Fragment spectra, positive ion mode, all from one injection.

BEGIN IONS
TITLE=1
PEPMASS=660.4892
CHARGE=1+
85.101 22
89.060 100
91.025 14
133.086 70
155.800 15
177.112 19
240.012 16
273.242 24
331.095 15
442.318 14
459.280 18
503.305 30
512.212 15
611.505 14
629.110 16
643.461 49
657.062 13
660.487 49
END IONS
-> Likely formula C32H66O12 ([M+NH4]+, ion C32H70NO12+). It comes off at 578 s.
Fragment ions: m/z 660.487 precursor; m/z 643.461 C32H67O12+ (NH3 lost); m/z 503.305 C22H47O12+ (C10H23N lost); m/z 459.280 C20H43O11+; m/z 273.242 C16H33O3+; m/z 177.112 C8H17O4+; m/z 133.086 C6H13O3+; m/z 89.060 C4H9O2+; m/z 85.101 C6H13+
Ranked candidates for C32H66O12 [M+NH4]+: CCCCCCCCCCOCCOCCOCCOCCOCCOCCOCCOCCOCCOCCOCCO, p=44%; other, p=56%

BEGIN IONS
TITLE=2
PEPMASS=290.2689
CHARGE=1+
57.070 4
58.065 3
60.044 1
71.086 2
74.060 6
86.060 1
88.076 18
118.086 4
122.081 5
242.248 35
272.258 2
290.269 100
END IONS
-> The ion is C16H36NO3+. Likely class: Organonitrogen compounds. It comes off at 577 s.
Fragment ions: m/z 290.269 precursor; m/z 272.258 C16H34NO2+ (H2O lost); m/z 242.248 C15H32NO+ (CH4O2 lost); m/z 122.081 C4H12NO3+ (C12H24 lost); m/z 118.086 C5H12NO2+ (C11H24O lost); m/z 88.076 C4H10NO+; m/z 74.060 C3H8NO+; m/z 71.086 C5H11+; m/z 58.065 C3H8N+; m/z 57.070 C4H9+

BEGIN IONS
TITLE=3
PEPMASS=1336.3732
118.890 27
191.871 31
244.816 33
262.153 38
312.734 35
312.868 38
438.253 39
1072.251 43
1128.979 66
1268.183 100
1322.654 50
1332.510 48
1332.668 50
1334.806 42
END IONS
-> No confident match or formula. It comes off at 569 s.

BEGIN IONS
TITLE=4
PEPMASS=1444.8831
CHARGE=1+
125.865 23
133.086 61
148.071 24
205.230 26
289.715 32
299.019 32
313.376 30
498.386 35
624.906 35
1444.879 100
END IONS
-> Not annotated. It comes off at 433 s.

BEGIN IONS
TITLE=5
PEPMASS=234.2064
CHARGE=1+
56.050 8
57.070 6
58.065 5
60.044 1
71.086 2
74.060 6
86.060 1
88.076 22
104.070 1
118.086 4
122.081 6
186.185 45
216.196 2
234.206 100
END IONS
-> The ion is C12H28NO3+. It comes off at 426 s.
Fragment ions: m/z 234.206 precursor; m/z 186.185 C11H24NO+ (CH4O2 lost); m/z 122.081 C4H12NO3+ (C8H16 lost); m/z 118.086 C5H12NO2+ (C7H16O lost); m/z 88.076 C4H10NO+ (C8H18O2 lost); m/z 74.060 C3H8NO+ (C9H20O2 lost); m/z 71.086 C5H11+ (C7H17NO3 lost); m/z 58.065 C3H8N+ (C9H20O3 lost); m/z 57.070 C4H9+ (C8H19NO3 lost); m/z 56.050 C3H6N+ (C9H22O3 lost)

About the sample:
Acquired on: Orbitrap Fusion Lumos
Run details: run type: blank; method: C18 reverse phase, positive ESI, Orbitrap Fusion Lumos
Study: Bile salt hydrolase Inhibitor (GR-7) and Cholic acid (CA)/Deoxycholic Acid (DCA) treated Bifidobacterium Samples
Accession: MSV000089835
